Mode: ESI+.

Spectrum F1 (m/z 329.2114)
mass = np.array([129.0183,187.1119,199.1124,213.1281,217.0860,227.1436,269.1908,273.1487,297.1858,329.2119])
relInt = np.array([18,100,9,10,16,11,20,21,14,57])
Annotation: Ion formula C21H29O3+; adduct and structure open. Elutes at 644 s.
Peaks: 329.2119 = C21H29O3+ precursor | 297.1858 = C20H25O2+ (loss of CH4O) | 273.1487 = C17H21O3+ (loss of C4H8) | 269.1908 = C19H25O+ (loss of C2H4O2) | 227.1436 = C16H19O+ | 217.0860 = C13H13O3+ | 213.1281 = C15H17O+ | 199.1124 = C14H15O+ | 187.1119 = C13H15O+

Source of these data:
Source given for the study: environmental samples
Mass spectrometer: Q Exactive
Study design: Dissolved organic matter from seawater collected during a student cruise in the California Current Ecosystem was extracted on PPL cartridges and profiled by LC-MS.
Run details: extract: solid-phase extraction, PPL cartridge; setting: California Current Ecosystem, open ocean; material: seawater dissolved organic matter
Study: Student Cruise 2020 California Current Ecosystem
